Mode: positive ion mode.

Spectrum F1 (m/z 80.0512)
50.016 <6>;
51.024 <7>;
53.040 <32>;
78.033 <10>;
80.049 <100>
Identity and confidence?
Composition C5H6N+; not identified further. Likely class: Pyridines and derivatives. Confidence 0.91. Elutes at 49 s.
Fragment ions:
80.049 = precursor
53.040 = C4H5+
51.024 = C4H3+
50.016 = C4H2+•

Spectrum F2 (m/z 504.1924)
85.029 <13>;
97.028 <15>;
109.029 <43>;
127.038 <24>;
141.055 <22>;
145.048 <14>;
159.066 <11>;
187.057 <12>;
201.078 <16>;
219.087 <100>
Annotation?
Ion C18H34NO15+, likely [M+NH4]+ of C18H30O15; structure open. Confidence 0.95. Elutes at 58 s.
Fragment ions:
219.087 = C9H15O6+
201.078 = C12H11NO2+•
159.066 = C7H11O4+
145.048 = C6H9O4+
141.055 = C7H9O3+
127.038 = C6H7O3+
109.029 = C6H5O2+
97.028 = C5H5O2+
85.029 = C4H5O2+

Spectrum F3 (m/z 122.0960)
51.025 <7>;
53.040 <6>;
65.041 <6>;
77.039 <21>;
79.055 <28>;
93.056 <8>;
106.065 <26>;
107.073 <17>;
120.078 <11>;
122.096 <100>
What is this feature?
Composition C8H12N+; not identified further. Confidence 0.92. Elutes at 127 s.
Fragment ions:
122.096 = precursor
107.073 = C7H9N+•
106.065 = C7H8N+
93.056 = C6H7N+•
79.055 = C6H7+
77.039 = C6H5+

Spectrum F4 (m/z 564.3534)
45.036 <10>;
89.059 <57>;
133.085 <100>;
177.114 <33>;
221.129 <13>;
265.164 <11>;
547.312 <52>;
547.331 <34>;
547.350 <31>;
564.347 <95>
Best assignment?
Unknown. Elutes at 152 s.

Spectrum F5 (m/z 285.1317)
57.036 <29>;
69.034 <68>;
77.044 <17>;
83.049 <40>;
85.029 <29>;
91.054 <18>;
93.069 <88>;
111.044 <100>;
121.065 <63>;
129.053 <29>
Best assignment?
Ion C14H21O6+, likely [M+H]+ of C14H20O6; structure open. Confidence 0.95. Elutes at 177 s.
Possible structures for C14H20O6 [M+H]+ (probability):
Cc1ccc(C2OCC(O)C(C(O)C(O)CO)O2)cc1 11%
Cc1ccc(C2OC(CO)C(O)C(C(O)CO)O2)cc1 9%
OCC(O)C1OCc2ccccc2COC1C(O)CO 6%
none of these 74%
Fragment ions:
129.053 = C6H9O3+
121.065 = C8H9O+
111.044 = C6H7O2+
93.069 = C7H9+
91.054 = C7H7+
85.029 = C4H5O2+
83.049 = C5H7O+
69.034 = C4H5O+

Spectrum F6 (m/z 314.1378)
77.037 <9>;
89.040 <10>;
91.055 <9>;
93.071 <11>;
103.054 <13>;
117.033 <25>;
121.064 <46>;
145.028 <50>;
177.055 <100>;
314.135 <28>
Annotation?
Neutral formula C18H19NO4 ([M+H]+); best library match feruloyltyramine, SMILES COc1cc(C=CC(=O)NCCc2ccc(O)cc2)ccc1O. Elutes at 211 s.
Fragment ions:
314.135 = precursor
177.055 = C10H9O3+ feruloyl acylium
145.028 = C9H5O2+
121.064 = C8H9O+
117.033 = C8H5O+
103.054 = C8H7+
93.071 = C7H9+
91.055 = C7H7+ benzyl/tropylium
77.037 = C6H5+ phenyl

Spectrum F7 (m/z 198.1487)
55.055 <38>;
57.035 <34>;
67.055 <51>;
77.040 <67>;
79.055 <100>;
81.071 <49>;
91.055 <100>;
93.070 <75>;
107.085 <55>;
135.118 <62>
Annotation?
Composition C11H20NO2+; not identified further. Confidence 1.00. Elutes at 222 s.
Fragment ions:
135.118 = C10H15+
107.085 = C8H11+
93.070 = C7H9+
91.055 = C7H7+
81.071 = C6H9+
79.055 = C6H7+
67.055 = C5H7+
55.055 = C4H7+

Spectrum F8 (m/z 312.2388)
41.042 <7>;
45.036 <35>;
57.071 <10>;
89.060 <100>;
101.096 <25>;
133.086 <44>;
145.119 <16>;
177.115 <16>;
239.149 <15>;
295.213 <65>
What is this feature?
Ion C14H34NO6+, likely [M+NH4]+ of C14H30O6; structure open. Likely class: Organooxygen compounds. Confidence 0.93. Elutes at 227 s.
Possible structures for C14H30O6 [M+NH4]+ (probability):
2-[2-[2-[2-(2-butoxyethoxy)ethoxy]ethoxy]ethoxy]ethanol, CCCCOCCOCCOCCOCCOCCO 46%
none of these 54%
Fragment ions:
295.213 = C14H31O6+
239.149 = C10H23O6+
133.086 = C6H13O3+
101.096 = C6H13O+
89.060 = C4H9O2+

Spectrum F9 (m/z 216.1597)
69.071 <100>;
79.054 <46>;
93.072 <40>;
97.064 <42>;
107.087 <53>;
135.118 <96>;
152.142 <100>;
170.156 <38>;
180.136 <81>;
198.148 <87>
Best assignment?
Ion C11H22NO3+, likely [M+H]+ of C11H21NO3; structure open. Likely class: Fatty Acyls. Confidence 0.99. Elutes at 231 s.
Possible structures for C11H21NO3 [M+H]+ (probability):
11-amino-11-oxoundecanoic acid, NC(=O)CCCCCCCCCC(=O)O (in silico) 18%
none of these 82%
Fragment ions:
198.148 = C11H20NO2+
135.118 = C10H15+
107.087 = C8H11+
97.064 = C6H9O+
79.054 = C6H7+
69.071 = C5H9+

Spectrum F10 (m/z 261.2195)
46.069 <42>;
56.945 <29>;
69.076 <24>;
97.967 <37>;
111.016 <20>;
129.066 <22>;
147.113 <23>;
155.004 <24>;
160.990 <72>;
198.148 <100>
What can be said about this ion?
Unassigned. Elutes at 234 s.

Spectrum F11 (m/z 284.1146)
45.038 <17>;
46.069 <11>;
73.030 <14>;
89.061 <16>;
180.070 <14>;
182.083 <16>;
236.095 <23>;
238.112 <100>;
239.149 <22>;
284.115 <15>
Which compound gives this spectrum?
Unknown. Elutes at 242 s.

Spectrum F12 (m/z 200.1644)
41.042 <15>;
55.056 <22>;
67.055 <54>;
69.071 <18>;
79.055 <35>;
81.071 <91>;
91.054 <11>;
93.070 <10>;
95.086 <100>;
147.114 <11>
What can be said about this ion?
Composition C11H22NO2+; not identified further. Confidence 0.98. Elutes at 245 s.
Fragment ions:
95.086 = C7H11+
93.070 = C7H9+
91.054 = C7H7+
81.071 = C6H9+
79.055 = C6H7+
67.055 = C5H7+

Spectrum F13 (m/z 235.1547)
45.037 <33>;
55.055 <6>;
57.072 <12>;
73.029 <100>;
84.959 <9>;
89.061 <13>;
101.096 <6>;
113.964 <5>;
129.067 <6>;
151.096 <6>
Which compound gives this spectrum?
Ion C11H23O5+, likely [M+H]+ of C11H22O5; structure open. Confidence 0.95. Elutes at 246 s.
Possible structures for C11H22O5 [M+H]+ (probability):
2-[2-(2-butoxyethoxy)ethoxy]ethyl formate, CCCCOCCOCCOCCOC=O 20%
none of these 80%
Fragment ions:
151.096 = C6H15O4+
101.096 = C6H13O+
73.029 = C3H5O2+
55.055 = C4H7+

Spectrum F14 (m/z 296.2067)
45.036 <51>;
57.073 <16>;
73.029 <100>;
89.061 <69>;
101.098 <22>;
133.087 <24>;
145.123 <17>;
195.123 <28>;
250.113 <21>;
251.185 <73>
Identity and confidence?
Composition C13H30NO6+; not identified further. Confidence 0.93. Elutes at 255 s.
Fragment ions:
251.185 = C12H27O5+
195.123 = C8H19O5+
145.123 = C8H17O2+
89.061 = C4H9O2+
73.029 = C3H5O2+

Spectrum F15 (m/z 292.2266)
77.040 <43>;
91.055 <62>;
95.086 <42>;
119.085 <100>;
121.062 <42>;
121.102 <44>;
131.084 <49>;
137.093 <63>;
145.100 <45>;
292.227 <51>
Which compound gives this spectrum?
Composition C18H30NO2+; not identified further. Confidence 0.97. Elutes at 278 s.
Fragment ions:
292.227 = precursor
131.084 = C10H11+
121.102 = C9H13+
119.085 = C9H11+
95.086 = C7H11+
91.055 = C7H7+

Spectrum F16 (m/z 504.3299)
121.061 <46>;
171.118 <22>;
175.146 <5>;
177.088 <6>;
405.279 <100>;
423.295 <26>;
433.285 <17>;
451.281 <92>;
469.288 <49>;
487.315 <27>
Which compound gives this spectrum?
Unknown. Elutes at 281 s.

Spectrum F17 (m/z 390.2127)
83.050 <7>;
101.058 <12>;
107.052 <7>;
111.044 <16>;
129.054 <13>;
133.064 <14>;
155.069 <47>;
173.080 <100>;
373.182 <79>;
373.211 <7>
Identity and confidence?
Ion C18H32NO8+, likely [M+NH4]+ of C18H28O8; structure open. Confidence 0.97. Elutes at 281 s.
Possible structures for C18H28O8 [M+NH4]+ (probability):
O=C1CCCCC(=O)OCCOC(=O)CCCCC(=O)OCCCCO1 (in silico) 11%
none of these 89%
Fragment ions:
173.080 = C8H13O4+
155.069 = C8H11O3+
133.064 = C9H9O+
129.054 = C6H9O3+
111.044 = C6H7O2+
83.050 = C5H7O+

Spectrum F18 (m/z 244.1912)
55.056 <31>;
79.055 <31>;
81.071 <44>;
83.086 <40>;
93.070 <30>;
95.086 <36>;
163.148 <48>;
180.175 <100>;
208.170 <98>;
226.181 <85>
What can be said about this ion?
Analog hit: Brassylic acid | O=C(O)CCCCCCCCCCCC(=O)O | [M+H]+ | delta -0.9840 | +HN -O. Ion C13H26NO3+, neutral C13H25NO3. Likely change: O replaced by NH (such as acid to amide). The scaffold is a hypothesis. Elutes at 293 s.
Fragment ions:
226.181 = C13H24NO2+
208.170 = C13H22NO+
180.175 = C12H22N+
163.148 = C12H19+
95.086 = C7H11+
93.070 = C7H9+
83.086 = C6H11+
81.071 = C6H9+
79.055 = C6H7+

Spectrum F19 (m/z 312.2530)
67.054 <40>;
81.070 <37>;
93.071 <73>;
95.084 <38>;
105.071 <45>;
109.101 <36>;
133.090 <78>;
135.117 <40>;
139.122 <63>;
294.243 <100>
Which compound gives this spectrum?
Composition C18H34NO3+; not identified further. Confidence 0.98. Elutes at 294 s.
Fragment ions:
294.243 = C18H32NO2+
135.117 = C10H15+
133.090 = C9H11N+•
109.101 = C8H13+
105.071 = C8H9+
93.071 = C7H9+
81.070 = C6H9+
67.054 = C5H7+

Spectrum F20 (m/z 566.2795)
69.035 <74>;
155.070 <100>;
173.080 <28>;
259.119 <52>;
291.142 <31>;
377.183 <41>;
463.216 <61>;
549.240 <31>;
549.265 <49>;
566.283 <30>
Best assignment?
Ion C25H44NO13+, likely [M+NH4]+ of C25H40O13; structure open. Confidence 0.91. Elutes at 303 s.
Possible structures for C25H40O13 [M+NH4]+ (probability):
COC(=O)CC(C)OC(=O)CC(C)OC(=O)CC(C)OC(=O)CC(C)OC(=O)CC(C)OC(=O)CC(C)O (in silico) 19%
none of these 81%
Fragment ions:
566.283 = precursor
463.216 = C21H35O11+
377.183 = C17H29O9+
291.142 = C13H23O7+
259.119 = C12H19O6+
173.080 = C8H13O4+
155.070 = C8H11O3+
69.035 = C4H5O+

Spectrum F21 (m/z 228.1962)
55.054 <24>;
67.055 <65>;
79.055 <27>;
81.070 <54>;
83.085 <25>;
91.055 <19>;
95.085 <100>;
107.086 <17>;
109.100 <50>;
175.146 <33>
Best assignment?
Composition C13H26NO2+; not identified further. Likely class: Fatty Acyls. Confidence 1.00. Elutes at 308 s.
Fragment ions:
107.086 = C8H11+
95.085 = C7H11+
91.055 = C7H7+
83.085 = C6H11+
81.070 = C6H9+
79.055 = C6H7+
67.055 = C5H7+
55.054 = C4H7+

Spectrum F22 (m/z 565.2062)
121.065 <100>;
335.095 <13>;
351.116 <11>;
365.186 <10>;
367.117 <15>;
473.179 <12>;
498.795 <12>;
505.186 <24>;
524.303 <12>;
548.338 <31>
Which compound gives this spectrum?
No confident match or formula. Elutes at 310 s.

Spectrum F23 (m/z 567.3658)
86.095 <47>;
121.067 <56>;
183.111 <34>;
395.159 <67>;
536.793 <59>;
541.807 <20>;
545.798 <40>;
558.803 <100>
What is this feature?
No annotation. Elutes at 311 s.

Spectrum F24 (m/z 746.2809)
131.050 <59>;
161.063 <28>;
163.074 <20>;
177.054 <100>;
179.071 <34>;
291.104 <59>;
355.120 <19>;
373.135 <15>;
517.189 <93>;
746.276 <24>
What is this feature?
Composition C40H44NO13+; not identified further. Confidence 1.00. Elutes at 312 s.
Fragment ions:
746.276 = precursor
373.135 = C13H25O12+
355.120 = C20H19O6+
179.071 = C10H11O3+
177.054 = C10H9O3+
163.074 = C10H11O2+
131.050 = C9H7O+

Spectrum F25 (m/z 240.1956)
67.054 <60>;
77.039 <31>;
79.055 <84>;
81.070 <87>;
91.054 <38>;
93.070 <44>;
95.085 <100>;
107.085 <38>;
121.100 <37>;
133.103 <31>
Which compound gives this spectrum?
Composition C14H26NO2+; not identified further. Confidence 0.99. Elutes at 316 s.
Fragment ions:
107.085 = C8H11+
95.085 = C7H11+
93.070 = C7H9+
91.054 = C7H7+
81.070 = C6H9+
79.055 = C6H7+
77.039 = C6H5+
67.054 = C5H7+

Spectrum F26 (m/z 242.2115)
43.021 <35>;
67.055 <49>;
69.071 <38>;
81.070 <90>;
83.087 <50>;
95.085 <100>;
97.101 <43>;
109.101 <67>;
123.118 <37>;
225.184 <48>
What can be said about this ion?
Composition C14H28NO2+; not identified further. Confidence 0.99. Elutes at 316 s.
Fragment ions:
225.184 = C14H25O2+
109.101 = C8H13+
97.101 = C7H13+
95.085 = C7H11+
81.070 = C6H9+
69.071 = C5H9+
67.055 = C5H7+

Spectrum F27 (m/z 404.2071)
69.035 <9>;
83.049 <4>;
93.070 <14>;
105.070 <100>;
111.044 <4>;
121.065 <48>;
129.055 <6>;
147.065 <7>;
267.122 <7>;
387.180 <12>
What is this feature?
Composition C22H30NO6+; not identified further. Confidence 1.00. Elutes at 325 s.
Fragment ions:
387.180 = C22H27O6+
267.122 = C14H19O5+
147.065 = C6H11O4+
129.055 = C6H9O3+
121.065 = C8H9O+
111.044 = C6H7O2+
105.070 = C8H9+
93.070 = C7H9+

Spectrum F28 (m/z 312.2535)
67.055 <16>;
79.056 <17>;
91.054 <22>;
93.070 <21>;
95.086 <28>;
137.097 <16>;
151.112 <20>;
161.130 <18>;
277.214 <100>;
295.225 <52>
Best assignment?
Composition C18H34NO3+; not identified further. Confidence 1.00. Elutes at 334 s.
Fragment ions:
295.225 = C18H31O3+
277.214 = C18H29O2+
151.112 = C10H15O+
137.097 = C9H13O+
95.086 = C7H11+
93.070 = C7H9+
91.054 = C7H7+
67.055 = C5H7+

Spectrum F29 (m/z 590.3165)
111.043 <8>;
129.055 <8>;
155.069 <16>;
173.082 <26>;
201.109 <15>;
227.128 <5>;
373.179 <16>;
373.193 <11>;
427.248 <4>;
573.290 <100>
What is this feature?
Ion C28H48NO12+, likely [M+NH4]+ of C28H44O12; structure open. Confidence 0.93. Elutes at 337 s.
Possible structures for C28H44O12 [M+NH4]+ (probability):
O=C1CCCCC(=O)OCCCCOC(=O)CCC(=O)OCCCCOC(=O)CCCCC(=O)OCCCCO1 (in silico) 11%
none of these 89%
Fragment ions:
573.290 = C28H45O12+
427.248 = C26H35O5+
227.128 = C12H19O4+
173.082 = C8H13O4+
129.055 = C6H9O3+
111.043 = C6H7O2+

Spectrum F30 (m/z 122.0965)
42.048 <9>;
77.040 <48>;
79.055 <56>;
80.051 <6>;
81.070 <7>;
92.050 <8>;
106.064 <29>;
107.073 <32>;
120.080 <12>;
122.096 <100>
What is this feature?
Ion C8H12N+, likely [M+H]+ of C8H11N; structure open. Likely class: Pyridines and derivatives. Confidence 0.93. Elutes at 338 s.
Possible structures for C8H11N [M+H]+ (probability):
2,4,6-Trimethylpyridine, Cc1cc(C)nc(C)c1 38%
2,3,6-trimethylpyridine, Cc1ccc(C)c(C)n1 6%
none of these 56%
Fragment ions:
122.096 = precursor
107.073 = C7H9N+•
92.050 = C6H6N+
81.070 = C6H9+
79.055 = C6H7+
77.040 = C6H5+

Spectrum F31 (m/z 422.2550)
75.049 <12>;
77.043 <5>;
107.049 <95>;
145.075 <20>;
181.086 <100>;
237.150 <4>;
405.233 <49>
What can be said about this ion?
Ion C23H36NO6+, likely [M+NH4]+ of C23H32O6; structure open. Confidence 0.92. Elutes at 339 s.
Fragment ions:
237.150 = C14H21O3+
181.086 = C10H13O3+
107.049 = C7H7O+

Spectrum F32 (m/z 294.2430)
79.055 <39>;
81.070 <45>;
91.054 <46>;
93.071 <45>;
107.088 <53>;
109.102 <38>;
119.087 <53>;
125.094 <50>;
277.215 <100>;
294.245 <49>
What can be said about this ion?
Composition C18H32NO2+; not identified further. Confidence 0.98. Elutes at 339 s.
Fragment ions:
294.245 = precursor
277.215 = C18H29O2+
119.087 = C9H11+
109.102 = C8H13+
93.071 = C7H9+
91.054 = C7H7+
81.070 = C6H9+
79.055 = C6H7+

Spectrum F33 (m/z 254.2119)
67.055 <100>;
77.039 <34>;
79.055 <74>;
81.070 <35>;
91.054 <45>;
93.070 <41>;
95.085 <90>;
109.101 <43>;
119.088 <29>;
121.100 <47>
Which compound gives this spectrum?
Composition C15H28NO2+; not identified further. Confidence 0.99. Elutes at 342 s.
Fragment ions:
121.100 = C9H13+
109.101 = C8H13+
95.085 = C7H11+
93.070 = C7H9+
91.054 = C7H7+
81.070 = C6H9+
79.055 = C6H7+
77.039 = C6H5+
67.055 = C5H7+

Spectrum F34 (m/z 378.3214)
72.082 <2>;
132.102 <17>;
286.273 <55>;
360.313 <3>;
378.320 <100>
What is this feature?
Composition C20H44NO5+; not identified further. Confidence 0.97. Elutes at 349 s.
Possible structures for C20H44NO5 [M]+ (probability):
CCCCCCCCCCCC[N+](CCO)(CC(O)CO)CC(O)CO (in silico) 20%
none of these 80%
Fragment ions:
378.320 = precursor
360.313 = C20H42NO4+
286.273 = C17H36NO2+
132.102 = C6H14NO2+

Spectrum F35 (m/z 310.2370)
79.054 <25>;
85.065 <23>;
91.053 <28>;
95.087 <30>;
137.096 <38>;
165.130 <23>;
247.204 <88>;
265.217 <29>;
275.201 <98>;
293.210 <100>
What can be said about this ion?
Composition C18H32NO3+; not identified further. Confidence 0.99. Elutes at 352 s.
Fragment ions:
293.210 = C18H29O3+
275.201 = C18H27O2+
265.217 = C17H29O2+
247.204 = C17H27O+
137.096 = C9H13O+
95.087 = C7H11+
91.053 = C7H7+
85.065 = C5H9O+
79.054 = C6H7+

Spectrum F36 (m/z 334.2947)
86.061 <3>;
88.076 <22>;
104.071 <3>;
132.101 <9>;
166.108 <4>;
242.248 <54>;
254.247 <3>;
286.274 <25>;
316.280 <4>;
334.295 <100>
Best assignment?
Composition C18H40NO4+; not identified further. Likely class: Organonitrogen compounds. Confidence 0.99. Elutes at 352 s.
Fragment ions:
334.295 = precursor
286.274 = C17H36NO2+
254.247 = C16H32NO+
242.248 = C15H32NO+
166.108 = C6H16NO4+
132.101 = C6H14NO2+
104.071 = C4H10NO2+
88.076 = C4H10NO+
86.061 = C4H8NO+

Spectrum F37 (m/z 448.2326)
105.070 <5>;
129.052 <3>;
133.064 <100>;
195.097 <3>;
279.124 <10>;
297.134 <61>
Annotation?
Ion C24H34NO7+, likely [M+NH4]+ of C24H30O7; structure open. Confidence 0.94. Elutes at 353 s.
Fragment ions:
297.134 = C15H21O6+
279.124 = C15H19O5+
133.064 = C9H9O+
105.070 = C8H9+

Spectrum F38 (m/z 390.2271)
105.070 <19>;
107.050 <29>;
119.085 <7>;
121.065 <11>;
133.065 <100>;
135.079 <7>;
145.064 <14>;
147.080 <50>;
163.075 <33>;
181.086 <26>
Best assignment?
Composition C22H32NO5+; not identified further. Confidence 0.99. Elutes at 358 s.
Fragment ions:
181.086 = C10H13O3+
163.075 = C10H11O2+
147.080 = C10H11O+
145.064 = C10H9O+
135.079 = C9H11O+
133.065 = C9H9O+
121.065 = C8H9O+
119.085 = C9H11+
107.050 = C7H7O+
105.070 = C8H9+

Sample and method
Source given for the study: unidentified soil organisms
Instrument: TripleTOF 5600
Sample metadata: material: soil; method: positive mode, TripleTOF 5600
Project: Nitrogen deposition soil samples
Tags: untargeted soil metabolomics
